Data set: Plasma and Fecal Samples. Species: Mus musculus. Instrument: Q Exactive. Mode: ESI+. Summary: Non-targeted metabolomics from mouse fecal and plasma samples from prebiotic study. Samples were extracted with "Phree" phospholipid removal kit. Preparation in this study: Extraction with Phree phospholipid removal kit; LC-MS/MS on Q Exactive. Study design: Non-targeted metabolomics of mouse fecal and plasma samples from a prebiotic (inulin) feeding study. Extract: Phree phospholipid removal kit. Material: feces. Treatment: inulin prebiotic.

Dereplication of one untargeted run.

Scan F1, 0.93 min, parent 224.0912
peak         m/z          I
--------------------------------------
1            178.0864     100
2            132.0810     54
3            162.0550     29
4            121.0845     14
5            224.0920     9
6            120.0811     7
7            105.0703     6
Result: Ion formula C11H14NO4+; adduct and structure open. Likely class: Carboxylic acids and derivatives.
Annotated peaks: 224.0920: C11H14NO4+ precursor; 178.0864: C10H12NO2+; 162.0550: C9H8NO2+; 132.0810: C9H10N+; 120.0811: C8H10N+; 105.0703: C8H9+

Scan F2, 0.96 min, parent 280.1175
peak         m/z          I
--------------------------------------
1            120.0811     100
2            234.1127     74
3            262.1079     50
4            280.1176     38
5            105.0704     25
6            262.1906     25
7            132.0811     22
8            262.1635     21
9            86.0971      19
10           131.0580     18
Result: Ion formula C14H18NO5+; adduct and structure open. Likely class: Carboxylic acids and derivatives.
Annotated peaks: 280.1176: C14H18NO5+ precursor; 262.1079: C14H16NO4+; 234.1127: C13H16NO3+; 132.0811: C9H10N+; 120.0811: C8H10N+; 105.0704: C8H9+; 86.0971: C5H12N+

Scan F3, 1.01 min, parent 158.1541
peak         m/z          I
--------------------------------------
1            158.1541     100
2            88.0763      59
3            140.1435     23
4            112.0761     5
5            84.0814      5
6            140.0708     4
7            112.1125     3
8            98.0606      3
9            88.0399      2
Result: Likely formula C9H19NO ([M+H]+, ion C9H20NO+).
Chance of each structure for C9H19NO [M+H]+: N-pentylbutanamide, CCCCCNC(=O)CCC 10%; other 90%
Annotated peaks: 158.1541: C9H20NO+ precursor; 140.1435: C9H18N+; 112.1125: C7H14N+; 88.0763: C4H10NO+; 84.0814: C5H10N+

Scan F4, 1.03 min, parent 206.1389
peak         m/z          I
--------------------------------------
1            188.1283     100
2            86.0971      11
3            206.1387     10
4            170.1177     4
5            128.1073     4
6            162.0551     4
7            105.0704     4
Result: Likely formula C9H19NO4 ([M+H]+, ion C9H20NO4+).
Chance of each structure for C9H19NO4 [M+H]+: 1-butylpiperidine-2,3,4,5-tetrol, CCCCN1CC(O)C(O)C(O)C1O 14%; other 86%
Annotated peaks: 206.1387: C9H20NO4+ precursor; 188.1283: C9H18NO3+; 170.1177: C9H16NO2+; 86.0971: C5H12N+

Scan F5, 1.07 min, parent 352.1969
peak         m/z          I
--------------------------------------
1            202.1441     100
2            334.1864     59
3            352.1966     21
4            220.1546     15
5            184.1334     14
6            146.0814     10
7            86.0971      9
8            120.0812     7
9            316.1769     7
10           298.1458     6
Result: Likely formula C15H29NO8 ([M+H]+, ion C15H30NO8+).
Annotated peaks: 352.1966: C15H30NO8+ precursor; 334.1864: C15H28NO7+; 316.1769: C15H26NO6+; 220.1546: C10H22NO4+; 202.1441: C10H20NO3+; 184.1334: C10H18NO2+; 146.0814: C6H12NO3+; 120.0812: C8H10N+; 86.0971: C5H12N+

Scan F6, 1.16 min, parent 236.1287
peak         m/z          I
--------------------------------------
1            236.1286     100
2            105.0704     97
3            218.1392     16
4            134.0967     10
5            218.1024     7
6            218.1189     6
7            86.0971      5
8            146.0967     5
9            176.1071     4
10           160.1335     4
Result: Ion formula C13H18NO3+; adduct and structure open.
Annotated peaks: 236.1286: C13H18NO3+ precursor; 218.1189: C13H16NO2+; 176.1071: C11H14NO+; 146.0967: C10H12N+; 134.0967: C9H12N+; 105.0704: C8H9+; 86.0971: C5H12N+

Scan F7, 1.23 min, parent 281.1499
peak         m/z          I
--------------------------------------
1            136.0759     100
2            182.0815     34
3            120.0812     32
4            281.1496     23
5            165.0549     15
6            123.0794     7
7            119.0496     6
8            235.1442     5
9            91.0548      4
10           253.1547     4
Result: Ion formula C14H21N2O4+; adduct and structure open. Likely class: Carboxylic acids and derivatives.
Annotated peaks: 281.1496: C14H21N2O4+ precursor; 235.1442: C13H19N2O2+; 182.0815: C9H12NO3+; 165.0549: C9H9O3+; 136.0759: C8H10NO+; 120.0812: C8H10N+; 119.0496: C8H7O+; 91.0548: C7H7+

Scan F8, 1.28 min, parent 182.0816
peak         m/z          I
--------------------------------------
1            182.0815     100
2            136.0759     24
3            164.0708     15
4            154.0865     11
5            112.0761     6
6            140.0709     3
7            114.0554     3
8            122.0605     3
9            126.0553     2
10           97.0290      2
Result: Ion formula C9H12NO3+; adduct and structure open.
Annotated peaks: 182.0815: C9H12NO3+ precursor; 164.0708: C9H10NO2+; 154.0865: C8H12NO2+; 140.0709: C7H10NO2+; 136.0759: C8H10NO+; 126.0553: C6H8NO2+; 122.0605: C7H8NO+; 114.0554: C5H8NO2+; 112.0761: C6H10NO+; 97.0290: C5H5O2+

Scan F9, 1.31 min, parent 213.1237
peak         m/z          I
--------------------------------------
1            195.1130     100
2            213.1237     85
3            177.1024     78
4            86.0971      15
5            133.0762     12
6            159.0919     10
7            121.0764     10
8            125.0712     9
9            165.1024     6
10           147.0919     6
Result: Likely formula C10H16N2O3 ([M+H]+, ion C10H17N2O3+). Likely class: Diazines.
Chance of each structure for C10H16N2O3 [M+H]+: OCCc1cnc(CCO)c(CCO)n1 (in silico) 15%; CC(O)c1nc(CCO)cnc1CCO (in silico) 3%; other 82%
Annotated peaks: 213.1237: C10H17N2O3+ precursor; 195.1130: C10H15N2O2+; 177.1024: C10H13N2O+; 165.1024: C9H13N2O+; 159.0919: C10H11N2+; 147.0919: C9H11N2+; 133.0762: C8H9N2+; 125.0712: C6H9N2O+; 121.0764: C7H9N2+; 86.0971: C5H12N+

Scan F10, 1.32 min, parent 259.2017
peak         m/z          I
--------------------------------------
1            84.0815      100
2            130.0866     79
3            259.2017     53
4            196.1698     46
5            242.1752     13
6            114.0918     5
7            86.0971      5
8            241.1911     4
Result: Likely formula C13H26N2O3 ([M+H]+, ion C13H27N2O3+). Likely class: Carboxylic acids and derivatives.
Annotated peaks: 259.2017: C13H27N2O3+ precursor; 242.1752: C13H24NO3+; 241.1911: C13H25N2O2+; 196.1698: C12H22NO+; 130.0866: C6H12NO2+; 114.0918: C6H12NO+; 86.0971: C5H12N+; 84.0815: C5H10N+

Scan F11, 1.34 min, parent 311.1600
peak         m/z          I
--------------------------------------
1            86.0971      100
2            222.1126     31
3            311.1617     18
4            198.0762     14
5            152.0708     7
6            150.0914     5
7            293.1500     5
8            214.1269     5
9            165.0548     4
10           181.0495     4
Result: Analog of Ile-Tyr (CCC(C)C(N)C(=O)NC(Cc1ccc(O)cc1)C(=O)O); mass difference +15.9949, +O. Ion C15H23N2O5+, neutral C15H22N2O5. Treat the relationship as a lead only.
Annotated peaks: 311.1617: C15H23N2O5+ precursor; 198.0762: C9H12NO4+; 181.0495: C9H9O4+; 165.0548: C9H9O3+; 152.0708: C8H10NO2+; 86.0971: C5H12N+

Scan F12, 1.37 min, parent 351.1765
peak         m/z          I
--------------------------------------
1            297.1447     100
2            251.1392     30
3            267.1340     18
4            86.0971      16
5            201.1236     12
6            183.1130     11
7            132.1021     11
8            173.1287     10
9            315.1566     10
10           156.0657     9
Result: Likely formula C14H26N2O8 ([M+H]+, ion C14H27N2O8+). Likely class: Carboxylic acids and derivatives.
Annotated peaks: 315.1566: C14H23N2O6+; 297.1447: C14H21N2O5+; 267.1340: C13H19N2O4+; 251.1392: C13H19N2O3+; 201.1236: C9H17N2O3+; 183.1130: C9H15N2O2+; 173.1287: C8H17N2O2+; 156.0657: C7H10NO3+; 132.1021: C6H14NO2+; 86.0971: C5H12N+

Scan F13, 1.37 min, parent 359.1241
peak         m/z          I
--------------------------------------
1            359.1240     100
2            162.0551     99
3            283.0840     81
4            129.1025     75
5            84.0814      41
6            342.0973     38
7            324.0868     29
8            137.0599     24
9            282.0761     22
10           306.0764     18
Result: Tentative composition C18H19N2O6+.
Annotated peaks: 359.1240: C18H19N2O6+ precursor; 342.0973: C18H16NO6+; 324.0868: C18H14NO5+; 306.0764: C18H12NO4+; 283.0840: C16H13NO4+•; 282.0761: C16H12NO4+; 162.0551: C9H8NO2+; 137.0599: C8H9O2+; 129.1025: C6H13N2O+; 84.0814: C5H10N+

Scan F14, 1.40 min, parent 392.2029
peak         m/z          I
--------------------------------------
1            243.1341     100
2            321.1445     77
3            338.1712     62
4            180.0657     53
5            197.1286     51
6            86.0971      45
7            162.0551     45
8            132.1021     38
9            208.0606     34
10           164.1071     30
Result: Ion formula C16H30N3O8+; adduct and structure open. Another ion of the same compound would help confirm this.
Annotated peaks: 338.1712: C16H24N3O5+; 321.1445: C16H21N2O5+; 243.1341: C11H19N2O4+; 208.0606: C10H10NO4+; 197.1286: C10H17N2O2+; 180.0657: C9H10NO3+; 164.1071: C10H14NO+; 162.0551: C9H8NO2+; 132.1021: C6H14NO2+; 86.0971: C5H12N+

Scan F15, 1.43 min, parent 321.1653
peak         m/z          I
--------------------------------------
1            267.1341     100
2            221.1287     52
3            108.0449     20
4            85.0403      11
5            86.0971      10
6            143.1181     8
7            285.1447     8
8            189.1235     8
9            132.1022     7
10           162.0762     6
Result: Likely formula C13H24N2O7 ([M+H]+, ion C13H25N2O7+).
Annotated peaks: 285.1447: C13H21N2O5+; 267.1341: C13H19N2O4+; 221.1287: C12H17N2O2+; 189.1235: C8H17N2O3+; 162.0762: C6H12NO4+; 143.1181: C7H15N2O+; 132.1022: C6H14NO2+; 108.0449: C6H6NO+; 86.0971: C5H12N+; 85.0403: C3H5N2O+

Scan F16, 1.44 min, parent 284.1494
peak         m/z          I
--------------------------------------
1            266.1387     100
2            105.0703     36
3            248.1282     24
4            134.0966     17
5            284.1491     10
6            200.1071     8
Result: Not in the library, but it fragments like a known compound (OCC(O)C(O)C(O)C(CO)NCCc1ccccc1) offset by -2.0157 = -H2. Likely C14H21NO5, observed as [M+H]+. Reads as two fewer hydrogens (one more ring or double bond).
Annotated peaks: 284.1491: C14H22NO5+ precursor; 266.1387: C14H20NO4+; 248.1282: C14H18NO3+; 134.0966: C9H12N+; 105.0703: C8H9+

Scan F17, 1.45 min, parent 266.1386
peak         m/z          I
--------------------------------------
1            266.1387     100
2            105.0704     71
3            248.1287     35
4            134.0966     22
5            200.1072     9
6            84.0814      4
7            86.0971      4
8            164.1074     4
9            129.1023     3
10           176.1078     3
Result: Level 3: related to the [M+H]+ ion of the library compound, O=C(O)C(O)C(O)C(O)C(O)CNCCc1ccccc1, with -H2O2 (-34.0055 Da). That gives C14H19NO4 ([M+H]+). The link is tentative. May be an in-source fragment of F16.
Annotated peaks: 266.1387: C14H20NO4+ precursor; 248.1287: C14H18NO3+; 164.1074: C10H14NO+; 134.0966: C9H12N+; 105.0704: C8H9+

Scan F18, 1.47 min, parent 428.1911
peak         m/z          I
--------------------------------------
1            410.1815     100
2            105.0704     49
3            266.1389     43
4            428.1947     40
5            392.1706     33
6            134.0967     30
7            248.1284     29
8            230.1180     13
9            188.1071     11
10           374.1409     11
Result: Tentative composition C20H30NO9+.
Annotated peaks: 428.1947: C20H30NO9+ precursor; 410.1815: C20H28NO8+; 392.1706: C20H26NO7+; 266.1389: C14H20NO4+; 248.1284: C14H18NO3+; 230.1180: C14H16NO2+; 188.1071: C12H14NO+; 134.0967: C9H12N+; 105.0704: C8H9+

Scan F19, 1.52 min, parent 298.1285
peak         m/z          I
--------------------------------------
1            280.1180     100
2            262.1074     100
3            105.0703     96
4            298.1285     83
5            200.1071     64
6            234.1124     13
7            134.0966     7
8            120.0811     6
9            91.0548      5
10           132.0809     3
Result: Likely formula C14H19NO6 ([M+H]+, ion C14H20NO6+). Likely class: Organooxygen compounds.
Chance of each structure for C14H19NO6 [M+H]+: O=C(NCCc1ccccc1)C1OC(O)C(O)C(O)C1O (in silico) 17%; Phenethylamine glucuronide, O=C(O)C1OC(NCCc2ccccc2)C(O)C(O)C1O 5%; O=CC(O)C(O)C(O)C(O)C(=O)NCCc1ccccc1 (in silico) 4%; other 74%
Annotated peaks: 298.1285: C14H20NO6+ precursor; 280.1180: C14H18NO5+; 262.1074: C14H16NO4+; 234.1124: C13H16NO3+; 200.1071: C13H14NO+; 134.0966: C9H12N+; 120.0811: C8H10N+; 105.0703: C8H9+; 91.0548: C7H7+

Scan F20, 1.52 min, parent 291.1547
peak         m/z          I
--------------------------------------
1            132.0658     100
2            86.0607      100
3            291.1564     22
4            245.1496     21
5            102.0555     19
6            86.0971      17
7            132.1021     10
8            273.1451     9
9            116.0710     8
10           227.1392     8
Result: Likely formula C12H22N2O6 ([M+H]+, ion C12H23N2O6+). Likely class: Carboxylic acids and derivatives.
Chance of each structure for C12H22N2O6 [M+H]+: CCC(C)C(NC(=O)CNC(C(=O)O)C(C)O)C(=O)O (in silico) 7%; CC(C)CC(NC(=O)CNC(C(=O)O)C(C)O)C(=O)O (in silico) 6%; other 87%
Annotated peaks: 291.1564: C12H23N2O6+ precursor; 273.1451: C12H21N2O5+; 245.1496: C11H21N2O4+; 227.1392: C11H19N2O3+; 132.1021: C6H14NO2+; 132.0658: C5H10NO3+; 116.0710: C5H10NO2+; 102.0555: C4H8NO2+; 86.0971: C5H12N+; 86.0607: C4H8NO+

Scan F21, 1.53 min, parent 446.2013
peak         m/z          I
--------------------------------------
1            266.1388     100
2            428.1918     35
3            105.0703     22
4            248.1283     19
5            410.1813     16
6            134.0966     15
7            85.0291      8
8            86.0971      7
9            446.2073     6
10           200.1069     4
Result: Likely formula C20H31NO10 ([M+H]+, ion C20H32NO10+). Likely class: Organooxygen compounds.
Annotated peaks: 446.2073: C20H32NO10+ precursor; 428.1918: C20H30NO9+; 410.1813: C20H28NO8+; 266.1388: C14H20NO4+; 248.1283: C14H18NO3+; 200.1069: C13H14NO+; 134.0966: C9H12N+; 105.0703: C8H9+; 86.0971: C5H12N+; 85.0291: C4H5O2+

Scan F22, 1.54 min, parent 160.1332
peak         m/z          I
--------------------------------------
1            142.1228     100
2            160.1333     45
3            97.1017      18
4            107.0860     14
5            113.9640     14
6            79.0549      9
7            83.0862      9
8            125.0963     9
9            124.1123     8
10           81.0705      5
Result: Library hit: 8-aminooctanoic acid; C8H17NO2; [M+H]+; NCCCCCCCC(=O)O. (Fatty Acyls).
Annotated peaks: 160.1333: C8H18NO2+ precursor; 142.1228: C8H16NO+; 125.0963: C8H13O+; 124.1123: C8H14N+; 107.0860: C8H11+; 97.1017: C7H13+; 83.0862: C6H11+; 81.0705: C6H9+; 79.0549: C6H7+

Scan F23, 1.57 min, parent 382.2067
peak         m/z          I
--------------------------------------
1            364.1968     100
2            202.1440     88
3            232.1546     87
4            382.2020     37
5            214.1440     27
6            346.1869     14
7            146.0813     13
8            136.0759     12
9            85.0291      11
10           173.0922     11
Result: Likely formula C16H31NO9 ([M+H]+, ion C16H32NO9+). Likely class: Organooxygen compounds.
Annotated peaks: 364.1968: C16H30NO8+; 346.1869: C16H28NO7+; 232.1546: C11H22NO4+; 214.1440: C11H20NO3+; 202.1440: C10H20NO3+; 146.0813: C6H12NO3+; 136.0759: C8H10NO+; 85.0291: C4H5O2+

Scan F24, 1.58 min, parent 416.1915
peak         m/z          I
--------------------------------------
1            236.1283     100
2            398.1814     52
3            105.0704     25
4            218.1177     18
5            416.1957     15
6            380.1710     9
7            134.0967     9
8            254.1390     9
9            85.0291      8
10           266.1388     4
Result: Tentative composition C19H30NO9+.
Annotated peaks: 416.1957: C19H30NO9+ precursor; 398.1814: C19H28NO8+; 380.1710: C19H26NO7+; 254.1390: C13H20NO4+; 236.1283: C13H18NO3+; 218.1177: C13H16NO2+; 134.0967: C9H12N+; 105.0704: C8H9+; 85.0291: C4H5O2+

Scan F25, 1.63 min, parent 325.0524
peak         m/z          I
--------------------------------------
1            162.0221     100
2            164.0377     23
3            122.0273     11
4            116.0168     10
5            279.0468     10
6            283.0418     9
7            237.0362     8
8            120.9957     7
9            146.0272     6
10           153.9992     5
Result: Neutral formula C10H16N2O6S2 ([M+H]+); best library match N,N'-Diacetyl-L-cystine, SMILES CC(=O)NC(CSSCC(NC(C)=O)C(=O)O)C(=O)O. Compound class: Organic acids and derivatives > Carboxylic acids and derivatives.
Annotated peaks: 283.0418: C8H15N2O5S2+; 279.0468: C9H15N2O4S2+; 237.0362: C7H13N2O3S2+; 164.0377: C5H10NO3S+ (piece *SCC(NC(C)=O)C(=O)O); 162.0221: C5H8NO3S+ (piece *SCC(NC(C)=O)C(=O)O); 153.9992: C3H8NO2S2+; 146.0272: C5H8NO2S+; 122.0273: C3H8NO2S+; 120.9957: C3H5O3S+; 116.0168: C4H6NOS+

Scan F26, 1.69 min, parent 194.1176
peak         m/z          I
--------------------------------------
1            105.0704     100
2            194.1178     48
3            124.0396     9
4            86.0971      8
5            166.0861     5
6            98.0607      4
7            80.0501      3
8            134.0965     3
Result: Ion formula C11H16NO2+; adduct and structure open.
Annotated peaks: 194.1178: C11H16NO2+ precursor; 166.0861: C9H12NO2+; 124.0396: C6H6NO2+; 105.0704: C8H9+; 86.0971: C5H12N+

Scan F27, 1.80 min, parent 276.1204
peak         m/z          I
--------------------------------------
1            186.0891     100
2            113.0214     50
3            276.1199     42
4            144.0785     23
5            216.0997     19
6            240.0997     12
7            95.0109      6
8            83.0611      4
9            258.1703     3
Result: Likely formula C13H19NO4 ([M+Na]+, ion C13H19NNaO4+). Likely class: Benzene and substituted derivatives.
Annotated peaks: 276.1199: C13H19NNaO4+ precursor; 216.0997: C11H15NNaO2+; 186.0891: C10H13NNaO+; 144.0785: C8H11NNa+; 113.0214: C3H6NaO3+; 95.0109: C3H4NaO2+

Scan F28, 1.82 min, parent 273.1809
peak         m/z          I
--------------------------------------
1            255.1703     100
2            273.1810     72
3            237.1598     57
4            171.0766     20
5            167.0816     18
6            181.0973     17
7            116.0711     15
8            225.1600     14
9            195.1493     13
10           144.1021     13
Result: Tentative composition C13H25N2O4+.
Annotated peaks: 273.1810: C13H25N2O4+ precursor; 255.1703: C13H23N2O3+; 237.1598: C13H21N2O2+; 225.1600: C12H21N2O2+; 195.1493: C11H19N2O+; 171.0766: C7H11N2O3+; 144.1021: C7H14NO2+; 116.0711: C5H10NO2+

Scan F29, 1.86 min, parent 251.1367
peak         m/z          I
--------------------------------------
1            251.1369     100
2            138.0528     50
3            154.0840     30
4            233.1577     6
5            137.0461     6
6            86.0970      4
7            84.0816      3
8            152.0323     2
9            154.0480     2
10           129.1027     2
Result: Likely formula C11H20N2O3 ([M+Na]+, ion C11H20N2NaO3+). Likely class: Carboxylic acids and derivatives.
Chance of each structure for C11H20N2O3 [M+Na]+: Leucylproline, CC(C)CC(N)C(=O)N1CCCC1C(=O)O 14%; H-Ile-Pro-OH, CCC(C)C(N)C(=O)N1CCCC1C(=O)O 8%; Pro-ile, CCC(C)C(NC(=O)C1CCCN1)C(=O)O 6%; other 72%
Annotated peaks: 251.1369: C11H20N2NaO3+ precursor; 154.0840: C6H13NNaO2+; 154.0480: C5H9NNaO3+; 152.0323: C5H7NNaO3+; 138.0528: C5H9NNaO2+; 129.1027: C6H13N2O+; 86.0970: C5H12N+; 84.0816: C5H10N+

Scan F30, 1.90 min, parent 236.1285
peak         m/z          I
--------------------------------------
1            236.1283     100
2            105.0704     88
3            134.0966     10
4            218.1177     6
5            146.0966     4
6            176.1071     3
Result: Ion formula C13H18NO3+; adduct and structure open.
Annotated peaks: 236.1283: C13H18NO3+ precursor; 218.1177: C13H16NO2+; 146.0966: C10H12N+; 134.0966: C9H12N+; 105.0704: C8H9+

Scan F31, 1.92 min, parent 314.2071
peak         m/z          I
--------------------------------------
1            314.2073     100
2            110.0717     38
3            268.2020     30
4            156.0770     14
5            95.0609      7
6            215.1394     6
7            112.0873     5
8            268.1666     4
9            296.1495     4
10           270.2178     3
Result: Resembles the [M+H]+ spectrum of a known compound (CCCCCCCCC(=O)NC(Cc1c[nH]cn1)C(=O)O, m/z 296.1969); the precursor differs by +H2O. Ion formula C15H28N3O4+. Likely change: water added: a hydrated form, or a less dehydrated ion of the same compound. The formula is firmer than the structure.
Annotated peaks: 314.2073: C15H28N3O4+ precursor; 270.2178: C14H28N3O2+; 268.2020: C14H26N3O2+; 156.0770: C6H10N3O2+; 112.0873: C5H10N3+; 110.0717: C5H8N3+; 95.0609: C5H7N2+

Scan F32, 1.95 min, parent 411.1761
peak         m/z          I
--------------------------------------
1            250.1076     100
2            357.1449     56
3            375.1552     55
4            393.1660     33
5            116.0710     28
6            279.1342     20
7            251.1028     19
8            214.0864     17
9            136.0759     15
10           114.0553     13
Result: Tentative composition C19H27N2O8+.
Chance of each structure for C19H26N2O8 [M+H]+: O=C(O)C1CCCN1C(=O)C(Cc1ccc(O)cc1)NCC1(O)OCC(O)C1O (in silico) 15%; other 85%
Annotated peaks: 393.1660: C19H25N2O7+; 375.1552: C19H23N2O6+; 357.1449: C19H21N2O5+; 279.1342: C14H19N2O4+; 251.1028: C12H15N2O4+; 250.1076: C13H16NO4+; 214.0864: C13H12NO2+; 136.0759: C8H10NO+; 116.0710: C5H10NO2+; 114.0553: C5H8NO2+

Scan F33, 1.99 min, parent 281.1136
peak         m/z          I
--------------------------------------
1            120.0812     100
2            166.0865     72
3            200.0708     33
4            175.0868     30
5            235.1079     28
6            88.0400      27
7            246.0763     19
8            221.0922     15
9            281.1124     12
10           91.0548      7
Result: [M+H]+ of Asp-Phe (C13H16N2O5); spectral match. NC(CC(=O)O)C(O)=NC(Cc1ccccc1)C(=O)O. Belongs to Carboxylic acids and derivatives.
Annotated peaks: 281.1124: C13H17N2O5+ precursor; 246.0763: C13H12NO4+; 235.1079: C12H15N2O3+; 221.0922: C11H13N2O3+ (piece *C(N)C(O)=NC(Cc1ccccc1)C(=O)O); 200.0708: C12H10NO2+; 175.0868: C10H11N2O+; 166.0865: C9H12NO2+; 120.0812: C8H10N+ phenylalanine immonium; 91.0548: C7H7+ benzyl/tropylium; 88.0400: C3H6NO2+

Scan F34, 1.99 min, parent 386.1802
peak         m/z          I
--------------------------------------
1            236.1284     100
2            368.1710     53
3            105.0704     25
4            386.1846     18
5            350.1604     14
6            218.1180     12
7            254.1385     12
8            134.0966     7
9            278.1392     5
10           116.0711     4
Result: Precursor ion composition C18H28NO8+; no structure assigned.
Annotated peaks: 386.1846: C18H28NO8+ precursor; 368.1710: C18H26NO7+; 350.1604: C18H24NO6+; 278.1392: C15H20NO4+; 254.1385: C13H20NO4+; 236.1284: C13H18NO3+; 218.1180: C13H16NO2+; 134.0966: C9H12N+; 116.0711: C5H10NO2+; 105.0704: C8H9+

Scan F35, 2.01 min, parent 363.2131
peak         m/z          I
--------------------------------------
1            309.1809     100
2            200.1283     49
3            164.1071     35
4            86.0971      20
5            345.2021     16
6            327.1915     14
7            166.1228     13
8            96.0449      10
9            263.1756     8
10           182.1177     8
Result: Likely formula C16H30N2O7 ([M+H]+, ion C16H31N2O7+).
Annotated peaks: 345.2021: C16H29N2O6+; 327.1915: C16H27N2O5+; 309.1809: C16H25N2O4+; 263.1756: C15H23N2O2+; 200.1283: C10H18NO3+; 182.1177: C10H16NO2+; 166.1228: C10H16NO+; 164.1071: C10H14NO+; 96.0449: C5H6NO+; 86.0971: C5H12N+

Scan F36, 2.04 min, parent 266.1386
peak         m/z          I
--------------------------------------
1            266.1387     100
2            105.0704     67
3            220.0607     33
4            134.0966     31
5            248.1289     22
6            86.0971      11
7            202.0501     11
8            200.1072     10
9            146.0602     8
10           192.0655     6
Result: Ion formula C14H20NO4+; adduct and structure open.
Annotated peaks: 266.1387: C14H20NO4+ precursor; 248.1289: C14H18NO3+; 200.1072: C13H14NO+; 192.0655: C10H10NO3+; 146.0602: C9H8NO+; 134.0966: C9H12N+; 105.0704: C8H9+; 86.0971: C5H12N+

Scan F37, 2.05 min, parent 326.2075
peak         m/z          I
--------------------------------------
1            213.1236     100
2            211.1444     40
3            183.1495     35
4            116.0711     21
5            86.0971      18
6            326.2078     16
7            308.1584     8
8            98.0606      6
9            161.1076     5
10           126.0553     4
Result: Likely formula C16H27N3O4 ([M+H]+, ion C16H28N3O4+). Likely class: Polypeptides.
Chance of each structure for C16H27N3O4 [M+H]+: Ile-Pro-Pro, CCC(C)C(N)C(=O)N1CCCC1C(=O)N1CCCC1C(=O)O 47%; Leu-Pro-Pro, CC(C)CC(N)C(=O)N1CCCC1C(=O)N1CCCC1C(=O)O 32%; other 21%
Annotated peaks: 326.2078: C16H28N3O4+ precursor; 213.1236: C10H17N2O3+; 211.1444: C11H19N2O2+; 183.1495: C10H19N2O+; 161.1076: C10H13N2+; 126.0553: C6H8NO2+; 116.0711: C5H10NO2+; 98.0606: C5H8NO+; 86.0971: C5H12N+

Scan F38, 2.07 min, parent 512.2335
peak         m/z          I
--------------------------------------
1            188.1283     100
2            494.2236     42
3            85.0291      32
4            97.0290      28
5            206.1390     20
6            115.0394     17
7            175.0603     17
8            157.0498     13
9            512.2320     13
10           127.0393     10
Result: Ion formula C21H38NO13+; adduct and structure open. Likely class: Organooxygen compounds.
Annotated peaks: 512.2320: C21H38NO13+ precursor; 494.2236: C21H36NO12+; 206.1390: C9H20NO4+; 188.1283: C9H18NO3+; 175.0603: C7H11O5+; 157.0498: C7H9O4+; 127.0393: C6H7O3+; 115.0394: C5H7O3+; 97.0290: C5H5O2+; 85.0291: C4H5O2+
